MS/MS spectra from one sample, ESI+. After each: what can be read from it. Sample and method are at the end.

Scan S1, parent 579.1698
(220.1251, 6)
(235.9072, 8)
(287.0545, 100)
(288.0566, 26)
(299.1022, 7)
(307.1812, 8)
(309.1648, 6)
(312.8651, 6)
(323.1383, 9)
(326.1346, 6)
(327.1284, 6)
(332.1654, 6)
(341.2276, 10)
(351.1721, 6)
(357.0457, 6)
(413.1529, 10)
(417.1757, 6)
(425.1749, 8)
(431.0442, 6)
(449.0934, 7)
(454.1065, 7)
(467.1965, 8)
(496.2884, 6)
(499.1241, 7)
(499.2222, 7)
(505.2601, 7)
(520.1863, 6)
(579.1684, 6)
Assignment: Composition C27H31O14+; not identified further. Class: Flavonoids. (p = 0.95). Retention time: 200 s.
Assigned peaks: 287.0545: C15H11O6+ | 309.1648: C24H21+ | 327.1284: C12H23O10+ | 357.0457: C14H13O11+ | 431.0442: C16H15O14+ | 449.0934: C17H21O14+ | 499.1241: C25H23O11+ (loss of C2H8O3) | 579.1684: C27H31O14+ precursor

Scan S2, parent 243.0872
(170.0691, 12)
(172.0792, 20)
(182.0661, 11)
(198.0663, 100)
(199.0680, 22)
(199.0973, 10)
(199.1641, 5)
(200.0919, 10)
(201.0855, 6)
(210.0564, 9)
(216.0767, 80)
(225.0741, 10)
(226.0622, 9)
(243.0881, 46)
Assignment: Ion C12H11N4O2+, likely [M+H]+ of C12H10N4O2; structure open. (p = 0.91). Retention time: 209 s.
Assigned peaks: 198.0663: C11H8N3O+ (loss of CH3NO) | 199.0973: C11H11N4+ (loss of CO2) | 216.0767: C11H10N3O2+ (loss of HCN) | 243.0881: C12H11N4O2+ precursor
Possible structures for C12H10N4O2 [M+H]+ (probability): 44% lumichrome, Cc1cc2nc3[nH]c(=O)[nH]c(=O)c3nc2cc1C | 56% other

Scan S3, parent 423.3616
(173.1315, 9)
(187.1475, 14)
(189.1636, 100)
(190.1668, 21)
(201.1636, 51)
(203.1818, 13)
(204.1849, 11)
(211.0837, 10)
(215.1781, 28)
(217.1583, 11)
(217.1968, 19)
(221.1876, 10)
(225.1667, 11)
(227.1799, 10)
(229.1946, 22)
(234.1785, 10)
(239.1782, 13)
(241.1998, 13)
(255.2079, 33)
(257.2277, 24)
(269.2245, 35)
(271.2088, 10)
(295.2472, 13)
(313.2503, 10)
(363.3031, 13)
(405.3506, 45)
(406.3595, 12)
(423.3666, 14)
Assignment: Composition C30H47O+; not identified further. (p = 0.96). Retention time: 312 s.
Assigned peaks: 173.1315: C13H17+ | 187.1475: C14H19+ | 189.1636: C14H21+ | 201.1636: C15H21+ | 217.1583: C15H21O+ | 227.1799: C17H23+ | 229.1946: C17H25+ | 239.1782: C18H23+ | 363.3031: C27H39+ (loss of C3H8O) | 405.3506: C30H45+ (loss of H2O) | 406.3595: C30H46+• | 423.3666: C30H47O+ precursor

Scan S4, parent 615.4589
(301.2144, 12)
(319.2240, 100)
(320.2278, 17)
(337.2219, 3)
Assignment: Composition C36H64NaO6+; not identified further. (p = 0.96). Retention time: 395 s.
Assigned peaks: 301.2144: C18H30NaO2+ | 319.2240: C18H32NaO3+

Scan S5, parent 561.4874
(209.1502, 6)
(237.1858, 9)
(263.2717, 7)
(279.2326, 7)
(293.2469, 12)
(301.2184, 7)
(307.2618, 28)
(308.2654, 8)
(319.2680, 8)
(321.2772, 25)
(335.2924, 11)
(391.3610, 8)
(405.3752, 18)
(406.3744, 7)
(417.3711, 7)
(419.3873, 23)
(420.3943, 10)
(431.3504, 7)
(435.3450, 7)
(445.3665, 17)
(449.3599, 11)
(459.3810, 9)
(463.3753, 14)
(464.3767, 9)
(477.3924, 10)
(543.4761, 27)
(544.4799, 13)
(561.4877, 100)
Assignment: Composition C36H65O4+; not identified further. (p = 0.99). Retention time: 413 s.
Assigned peaks: 237.1858: C15H25O2+ | 279.2326: C18H31O2+ | 293.2469: C19H33O2+ | 307.2618: C20H35O2+ | 321.2772: C21H37O2+ | 417.3711: C28H49O2+ | 419.3873: C28H51O2+ | 431.3504: C28H47O3+ | 435.3450: C27H47O4+ | 445.3665: C29H49O3+ | 449.3599: C28H49O4+ | 459.3810: C30H51O3+ | 477.3924: C30H53O4+ (loss of C6H12) | 543.4761: C36H63O3+ (loss of H2O) | 561.4877: C36H65O4+ precursor

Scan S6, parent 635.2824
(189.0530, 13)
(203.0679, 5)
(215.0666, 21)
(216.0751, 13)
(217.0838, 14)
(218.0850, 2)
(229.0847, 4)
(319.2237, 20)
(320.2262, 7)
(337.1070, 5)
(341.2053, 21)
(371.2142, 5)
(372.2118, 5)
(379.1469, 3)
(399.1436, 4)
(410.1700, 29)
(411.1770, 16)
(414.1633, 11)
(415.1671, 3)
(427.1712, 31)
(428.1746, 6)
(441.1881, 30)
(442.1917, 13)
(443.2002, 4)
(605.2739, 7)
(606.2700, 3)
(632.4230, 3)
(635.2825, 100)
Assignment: Ion C34H44NaO10+, likely [M+Na]+ of C34H44O10; structure open. (p = 0.94). Retention time: 429 s.
Assigned peaks: 189.0530: C9H10NaO3+ | 203.0679: C10H12NaO3+ | 215.0666: C11H12NaO3+ | 216.0751: C11H13NaO3+• | 217.0838: C11H14NaO3+ | 229.0847: C14H13O3+ | 319.2237: C18H32NaO3+ | 337.1070: C20H17O5+ | 399.1436: C22H23O7+ | 410.1700: C22H27NaO6+• | 411.1770: C22H28NaO6+ | 414.1633: C21H27NaO7+• | 427.1712: C22H28NaO7+ | 441.1881: C23H30NaO7+ | 605.2739: C33H42NaO9+ (loss of CH2O) | 635.2825: C34H44NaO10+ precursor

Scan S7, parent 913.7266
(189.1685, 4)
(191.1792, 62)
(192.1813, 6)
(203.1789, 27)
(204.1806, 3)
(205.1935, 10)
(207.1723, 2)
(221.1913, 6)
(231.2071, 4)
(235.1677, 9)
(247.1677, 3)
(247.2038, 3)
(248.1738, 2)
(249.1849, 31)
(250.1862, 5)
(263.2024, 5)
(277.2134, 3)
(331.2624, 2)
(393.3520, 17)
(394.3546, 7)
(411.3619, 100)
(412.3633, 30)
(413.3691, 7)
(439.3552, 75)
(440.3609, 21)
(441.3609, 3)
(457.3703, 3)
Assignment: Composition C60H97O6+; not identified further. (p = 0.96). Retention time: 472 s.
Assigned peaks: 191.1792: C14H23+ | 203.1789: C15H23+ | 249.1849: C16H25O2+ | 393.3520: C29H45+ | 411.3619: C29H47O+ | 439.3552: C30H47O2+

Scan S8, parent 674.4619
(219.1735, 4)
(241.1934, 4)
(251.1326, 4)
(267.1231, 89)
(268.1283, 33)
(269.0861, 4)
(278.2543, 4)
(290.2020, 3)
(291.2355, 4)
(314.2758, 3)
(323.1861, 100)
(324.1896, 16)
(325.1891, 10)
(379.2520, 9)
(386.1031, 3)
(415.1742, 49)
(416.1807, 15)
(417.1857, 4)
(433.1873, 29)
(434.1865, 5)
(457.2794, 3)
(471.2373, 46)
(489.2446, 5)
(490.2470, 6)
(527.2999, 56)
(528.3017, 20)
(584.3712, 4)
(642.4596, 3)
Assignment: Composition C39H64NO8+; not identified further. This ion alone may not settle the call. (p = 0.91). Retention time: 492 s.
Assigned peaks: 219.1735: C15H23O+ | 267.1231: C14H19O5+ | 323.1861: C18H27O5+ | 416.1807: C23H28O7+• | 433.1873: C23H29O8+

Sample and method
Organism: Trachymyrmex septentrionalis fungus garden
MS platform: maXis
Run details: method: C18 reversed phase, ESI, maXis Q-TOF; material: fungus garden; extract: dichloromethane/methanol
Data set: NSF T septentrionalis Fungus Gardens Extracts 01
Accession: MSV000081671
